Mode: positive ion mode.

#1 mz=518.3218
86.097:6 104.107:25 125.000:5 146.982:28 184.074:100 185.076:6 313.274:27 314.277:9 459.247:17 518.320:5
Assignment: The ion is C24H50NNaO7P+. Class: Glycerophospholipids. Retention time: 7.0 min.
Peak formulas, by exact mass: m/z 86.097 C5H12N+ | m/z 104.107 C5H14NO+ | m/z 146.982 C2H5NaO4P+ | m/z 313.274 C19H37O3+ | m/z 459.247 C21H41NaO7P+ (loss of C3H9N) | m/z 518.320 C24H50NNaO7P+ precursor

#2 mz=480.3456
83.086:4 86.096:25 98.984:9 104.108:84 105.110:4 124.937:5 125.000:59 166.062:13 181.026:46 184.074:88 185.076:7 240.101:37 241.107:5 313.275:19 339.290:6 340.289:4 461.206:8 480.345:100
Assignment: C24H51NO6P+; most likely C24H50NO6P as [M+H]+. No structure assigned. Class: Glycerophospholipids. Retention time: 7.3 min.
Peak formulas, by exact mass: m/z 83.086 C6H11+ | m/z 86.096 C5H12N+ | m/z 98.984 H4O4P+ | m/z 104.108 C5H14NO+ | m/z 125.000 C2H6O4P+ | m/z 166.062 C9H10O3+• | m/z 181.026 C5H10O5P+ | m/z 184.074 C5H15NO4P+ | m/z 313.275 C19H37O3+ (loss of C5H14NO3P) | m/z 339.290 C21H39O3+ (loss of C3H12NO3P) | m/z 480.345 C24H51NO6P+ precursor

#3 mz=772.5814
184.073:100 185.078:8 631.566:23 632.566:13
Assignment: The ion is C43H83NO8P+. Class: Glycerophospholipids. Retention time: 9.9 min.
Peak formulas, by exact mass: m/z 184.073 C5H15NO4P+ | m/z 631.566 C41H75O4+ (loss of C2H8NO4P)

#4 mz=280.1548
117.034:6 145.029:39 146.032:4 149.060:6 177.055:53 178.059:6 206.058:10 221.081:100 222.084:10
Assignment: The ion is C15H22NO4+. Class: Cinnamic acids and derivatives. Retention time: 3.4 min.
Peak formulas, by exact mass: m/z 117.034 C8H5O+ (loss of C7H17NO3) | m/z 145.029 C9H5O2+ (loss of C6H17NO2) | m/z 149.060 C9H9O2+ (loss of C6H13NO2) | m/z 177.055 C10H9O3+ (loss of C5H13NO) | m/z 221.081 C12H13O4+ (loss of C3H9N)

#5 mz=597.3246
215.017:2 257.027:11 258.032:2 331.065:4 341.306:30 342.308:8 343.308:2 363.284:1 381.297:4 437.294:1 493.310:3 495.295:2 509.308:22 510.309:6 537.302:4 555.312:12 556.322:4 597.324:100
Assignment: C29H50NaO11+; most likely C29H50O11 as [M+Na]+. No structure assigned. Class: Carboxylic acids and derivatives. Retention time: 9.2 min.
Peak formulas, by exact mass: m/z 215.017 C6H8NaO7+ | m/z 257.027 C8H10NaO8+ | m/z 341.306 C21H41O3+ | m/z 381.297 C21H42NaO4+ | m/z 509.308 C26H46NaO8+ (loss of C3H4O3) | m/z 555.312 C27H48NaO10+ (loss of C2H2O) | m/z 597.324 C29H50NaO11+ precursor
Possible structures for C29H50O11 [M+Na]+ (probability): CCCCCCCCCCCCCCCCCC(=O)OCC(O)COC(=O)C(OC(C)=O)C(OC(C)=O)C(=O)O (27%) | CCCCCCCCCCCCCCCCCC(=O)OCC(O)COC(=O)C(OC(C)=O)C(OCC=O)C(=O)O (10%) | CCCCCCCCCCCCCCCCCC(=O)OCC(CO)OC(=O)C(OC(C)=O)C(OC(C)=O)C(=O)O (6%) | none of these (57%)

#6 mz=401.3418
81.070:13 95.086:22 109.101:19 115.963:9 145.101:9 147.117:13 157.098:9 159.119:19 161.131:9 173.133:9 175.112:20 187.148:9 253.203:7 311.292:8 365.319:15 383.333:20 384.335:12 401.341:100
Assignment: The ion is C27H45O2+. Class: Steroids and steroid derivatives. Retention time: 9.5 min.
Peak formulas, by exact mass: m/z 81.070 C6H9+ | m/z 95.086 C7H11+ | m/z 109.101 C8H13+ | m/z 145.101 C11H13+ | m/z 147.117 C11H15+ | m/z 173.133 C13H17+ | m/z 175.112 C12H15O+ | m/z 187.148 C14H19+ | m/z 365.319 C27H41+ (loss of 2 H2O) | m/z 401.341 C27H45O2+ precursor
Possible structures for C27H44O2 [M+H]+ (probability): alfacalcidol, C=C1C(=CC=C2CCCC3(C)C2CCC3C(C)CCCC(C)C)CC(O)CC1O (27%) | 7-Dehydrocholesterol 5,6-oxide, CC(C)CCCC(C)C1CCC2C3=CC4OC45CC(O)CCC5(C)C3CCC21C (12%) | 7-Oxocholesterol, CC(C)CCCC(C)C1CCC2C3C(=O)C=C4CC(O)CCC4(C)C3CCC12C (10%) | Calcidiol, C=C1CCC(O)CC1=CC=C1CCCC2(C)C1CCC2C(C)CCCC(C)(C)O (3%) | none of these (48%)

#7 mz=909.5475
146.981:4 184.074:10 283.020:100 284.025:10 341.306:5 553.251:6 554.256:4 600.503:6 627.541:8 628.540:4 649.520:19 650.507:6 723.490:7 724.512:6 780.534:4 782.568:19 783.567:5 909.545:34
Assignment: C47H83NaO13P+; most likely C47H83O13P as [M+Na]+. No structure assigned. Class: Glycerophospholipids. Retention time: 8.8 min.
Peak formulas, by exact mass: m/z 283.020 C6H13NaO9P+ | m/z 341.306 C21H41O3+ | m/z 649.520 C43H69O4+ | m/z 909.545 C47H83NaO13P+ precursor

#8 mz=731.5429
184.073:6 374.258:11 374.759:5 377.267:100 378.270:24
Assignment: The ion is C42H76NaO8+. Retention time: 8.2 min.
Peak formulas, by exact mass: m/z 377.267 C21H38NaO4+

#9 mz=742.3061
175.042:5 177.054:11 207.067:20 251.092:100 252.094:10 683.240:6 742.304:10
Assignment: Formula C37H41FN9O5P ([M+H]+), rings plus double bonds: 22. No structure assigned. Retention time: 4.8 min.

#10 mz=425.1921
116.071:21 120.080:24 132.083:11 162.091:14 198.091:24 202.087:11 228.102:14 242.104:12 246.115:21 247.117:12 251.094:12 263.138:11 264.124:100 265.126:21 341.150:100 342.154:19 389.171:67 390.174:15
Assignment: C20H29N2O8+; most likely C20H28N2O8 as [M+H]+. No structure assigned. Class: Carboxylic acids and derivatives. Retention time: 3.5 min.
Peak formulas, by exact mass: m/z 116.071 C5H10NO2+ | m/z 120.080 C8H10N+ | m/z 162.091 C10H12NO+ | m/z 198.091 C13H12NO+ | m/z 202.087 C12H12NO2+ | m/z 228.102 C14H14NO2+ (loss of C6H15NO6) | m/z 246.115 C17H14N2+• | m/z 247.117 C11H19O6+ (loss of C9H10N2O2) | m/z 263.138 C14H19N2O3+ (loss of C6H10O5) | m/z 264.124 C14H18NO4+ (loss of C6H11NO4) | m/z 341.150 C19H21N2O4+ (loss of CH8O4) | m/z 389.171 C20H25N2O6+ (loss of 2 H2O)
Possible structures for C20H28N2O8 [M+H]+ (probability): O=C(CNC(Cc1ccccc1)C(=O)N1CCCC1C(=O)O)C(O)C(O)C(O)CO (in silico) (19%) | O=C(O)C1CCCN1C(=O)C(Cc1ccccc1)NCC1(O)OC(CO)C(O)C1O (in silico) (4%) | none of these (77%)

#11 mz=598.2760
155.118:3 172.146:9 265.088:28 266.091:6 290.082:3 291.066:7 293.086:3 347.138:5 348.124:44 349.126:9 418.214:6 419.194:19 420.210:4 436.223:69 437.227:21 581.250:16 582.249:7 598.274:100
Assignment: C31H40N3O9+; most likely C31H39N3O9 as [M+H]+. No structure assigned. Class: Organooxygen compounds. Retention time: 3.3 min.
Peak formulas, by exact mass: m/z 155.118 C8H15N2O+ | m/z 290.082 C18H12NO3+ | m/z 291.066 C18H11O4+ | m/z 348.124 C21H18NO4+ | m/z 419.194 C22H29NO7+• | m/z 436.223 C25H30N3O4+ (loss of C6H10O5) | m/z 581.250 C31H37N2O9+ (loss of NH3) | m/z 598.274 C31H40N3O9+ precursor
Possible structures for C31H39N3O9 [M+H]+ (probability): O=C1C=Cc2ccc(OC3OC(CO)C(O)C(O)C3O)c(c2)Oc2ccc(cc2)C=CC(=O)NCCCNCCCCN1 (46%) | O=C1C=Cc2ccc(cc2)Oc2cc(ccc2OC2OC(CO)C(O)C(O)C2O)C=CC(=O)NCCCNCCCCN1 (in silico) (6%) | none of these (48%)

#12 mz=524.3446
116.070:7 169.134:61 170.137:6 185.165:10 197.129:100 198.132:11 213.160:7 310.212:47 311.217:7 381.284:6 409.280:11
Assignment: C26H46N5O6+; most likely C26H45N5O6 as [M+H]+. No structure assigned. Class: Polypeptides. Retention time: 4.0 min.
Peak formulas, by exact mass: m/z 116.070 C5H10NO2+ | m/z 169.134 C9H17N2O+ | m/z 185.165 C10H21N2O+ | m/z 197.129 C10H17N2O2+ | m/z 213.160 C11H21N2O2+ | m/z 310.212 C16H28N3O3+ | m/z 409.280 C21H37N4O4+ (loss of C5H9NO2)
Possible structures for C26H45N5O6 [M+H]+ (probability): CC(C)CC(NC(=O)C(N)C(C)C)C(=O)N1CCCC1C(=O)NC(C(=O)N1CCCC1C(=O)O)C(C)C (45%) | CCC(C)C(NC(=O)C(N)C(C)C)C(=O)N1CCCC1C(=O)NC(C(=O)N1CCCC1C(=O)O)C(C)C (in silico) (5%) | none of these (50%)

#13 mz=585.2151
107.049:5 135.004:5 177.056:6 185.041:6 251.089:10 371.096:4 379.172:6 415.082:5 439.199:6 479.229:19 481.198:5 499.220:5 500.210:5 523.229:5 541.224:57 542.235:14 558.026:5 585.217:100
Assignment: C25H38NaO14+; most likely C25H38O14 as [M+Na]+. No structure assigned. Retention time: 4.8 min.
Peak formulas, by exact mass: m/z 107.049 C7H7O+ | m/z 185.041 C6H10NaO5+ | m/z 251.089 C11H16NaO5+ | m/z 379.172 C18H28NaO7+ | m/z 439.199 C22H31O9+ (loss of C3H7NaO5) | m/z 499.220 C24H35O11+ (loss of CH3NaO3) | m/z 541.224 C24H38NaO12+ (loss of CO2) | m/z 585.217 C25H38NaO14+ precursor

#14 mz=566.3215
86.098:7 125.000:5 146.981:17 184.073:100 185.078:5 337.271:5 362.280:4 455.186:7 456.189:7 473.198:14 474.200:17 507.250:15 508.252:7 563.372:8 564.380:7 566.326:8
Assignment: The ion is C28H50NNaO7P+. Class: Glycerophospholipids. Retention time: 6.9 min.
Peak formulas, by exact mass: m/z 146.981 C2H5NaO4P+ | m/z 337.271 C19H38NaO3+ | m/z 507.250 C25H41NaO7P+ (loss of C3H9N) | m/z 566.326 C28H50NNaO7P+ precursor

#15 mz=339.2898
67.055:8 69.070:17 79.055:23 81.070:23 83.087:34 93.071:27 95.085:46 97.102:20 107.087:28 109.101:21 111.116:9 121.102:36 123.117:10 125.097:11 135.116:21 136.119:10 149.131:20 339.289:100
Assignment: C21H39O3+; most likely C21H40O4 as [M+H-H2O]+. No structure assigned. Class: Glycerolipids. Retention time: 8.7 min.
Peak formulas, by exact mass: m/z 67.055 C5H7+ | m/z 69.070 C5H9+ | m/z 79.055 C6H7+ | m/z 81.070 C6H9+ | m/z 83.087 C6H11+ | m/z 93.071 C7H9+ | m/z 95.085 C7H11+ | m/z 97.102 C7H13+ | m/z 107.087 C8H11+ | m/z 109.101 C8H13+ | m/z 111.116 C8H15+ | m/z 121.102 C9H13+ | m/z 123.117 C9H15+ | m/z 125.097 C8H13O+ | m/z 135.116 C10H15+ | m/z 339.289 C21H39O3+ precursor

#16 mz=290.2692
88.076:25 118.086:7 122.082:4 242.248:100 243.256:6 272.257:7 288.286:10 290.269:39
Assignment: Tentative composition C16H36NO3+. Retention time: 6.0 min.
Peak formulas, by exact mass: m/z 88.076 C4H10NO+ | m/z 118.086 C5H12NO2+ (loss of C11H24O) | m/z 122.082 C4H12NO3+ (loss of C12H24) | m/z 242.248 C15H32NO+ (loss of CH4O2) | m/z 290.269 C16H36NO3+ precursor
Possible structures for C16H36NO3 [M]+ (probability): dodecyl-hydroxy-bis(2-hydroxyethyl)azanium, CCCCCCCCCCCC[N+](O)(CCO)CCO (43%) | none of these (57%)

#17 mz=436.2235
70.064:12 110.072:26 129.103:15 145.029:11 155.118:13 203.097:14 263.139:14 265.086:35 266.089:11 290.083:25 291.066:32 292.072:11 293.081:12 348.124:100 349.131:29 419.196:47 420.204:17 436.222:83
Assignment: C25H30N3O4+; most likely C25H29N3O4 as [M+H]+. No structure assigned. Retention time: 3.8 min.
Peak formulas, by exact mass: m/z 110.072 C5H8N3+ | m/z 129.103 C6H13N2O+ | m/z 145.029 C9H5O2+ | m/z 155.118 C8H15N2O+ | m/z 263.139 C14H19N2O3+ (loss of C11H11NO) | m/z 265.086 C17H13O3+ (loss of C8H17N3O) | m/z 290.083 C18H12NO3+ (loss of C7H18N2O) | m/z 291.066 C18H11O4+ (loss of C7H19N3) | m/z 293.081 C18H13O4+ (loss of C7H17N3) | m/z 348.124 C21H18NO4+ (loss of C4H12N2) | m/z 349.131 C21H19NO4+• | m/z 419.196 C25H27N2O4+ (loss of NH3) | m/z 420.204 C25H28N2O4+• | m/z 436.222 C25H30N3O4+ precursor
Possible structures for C25H29N3O4 [M+H]+ (probability): Cadabicine, O=C1C=Cc2ccc(O)c(c2)Oc2ccc(cc2)C=CC(=O)NCCCNCCCCN1 (28%) | O=C1C=Cc2ccc(cc2)Oc2cc(ccc2O)C=CC(=O)NCCCNCCCCN1 (in silico) (8%) | none of these (64%)

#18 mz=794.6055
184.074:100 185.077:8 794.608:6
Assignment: ether phosphatidylcholine; PC O-38:5; C46H84NO7P; [M+H]+. Retention time: 9.4 min.
Peak formulas, by exact mass: m/z 184.074 C5H15NO4P+ | m/z 794.608 C46H85NO7P+ precursor

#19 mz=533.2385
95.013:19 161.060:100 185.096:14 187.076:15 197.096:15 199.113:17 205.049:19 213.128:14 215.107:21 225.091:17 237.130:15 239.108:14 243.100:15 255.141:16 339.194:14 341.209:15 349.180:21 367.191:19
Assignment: C28H37O10+; most likely C28H36O10 as [M+H]+. No structure assigned. Retention time: 4.5 min.
Peak formulas, by exact mass: m/z 95.013 C5H3O2+ | m/z 161.060 C10H9O2+ | m/z 185.096 C13H13O+ | m/z 187.076 C12H11O2+ | m/z 197.096 C14H13O+ | m/z 205.049 C11H9O4+ | m/z 213.128 C15H17O+ | m/z 215.107 C14H15O2+ | m/z 225.091 C15H13O2+ | m/z 349.180 C23H25O3+ (loss of C5H12O7) | m/z 367.191 C23H27O4+ (loss of C5H10O6)
Possible structures for C28H36O10 [M+H]+ (probability): Nomilinic acid, CC(=O)OC(CC(=O)O)C1(C)C(C(C)(C)O)CC(=O)C2(C)C1CCC1(C)C(c3ccoc3)OC(=O)C3OC312 (48%) | CC(=O)OC(C)(C)C1C(=O)CC2(C)C(CCC3(C)C(c4ccoc4)OC(=O)C4OC432)C1(C)C(O)CC(=O)O (6%) | CC(=O)OC1CC2C(C)(C)OC(=O)CC(O)C2(C)C2C(O)CC3(C)C(c4ccoc4)OC(=O)C4OC43C12C (5%) | none of these (41%)

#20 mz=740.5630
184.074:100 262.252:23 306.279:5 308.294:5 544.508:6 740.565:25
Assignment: [M+H]+ of PC O-34:4, C42H78NO7P (rule-based lipid annotation). Retention time: 10.5 min.
Peak formulas, by exact mass: m/z 184.074 C5H15NO4P+ | m/z 306.279 C20H36NO+ | m/z 544.508 C36H66NO2+ (loss of C6H13O5P) | m/z 740.565 C42H79NO7P+ precursor

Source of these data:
Source given for the study: food metagenome
Instrument: maXis
Preparation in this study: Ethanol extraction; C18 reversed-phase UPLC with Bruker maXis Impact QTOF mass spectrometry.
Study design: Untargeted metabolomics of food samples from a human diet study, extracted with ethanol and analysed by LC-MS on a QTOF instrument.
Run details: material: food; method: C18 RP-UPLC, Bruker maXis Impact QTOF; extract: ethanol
Title: ONR - Human Diet - QTOF
Keywords: food
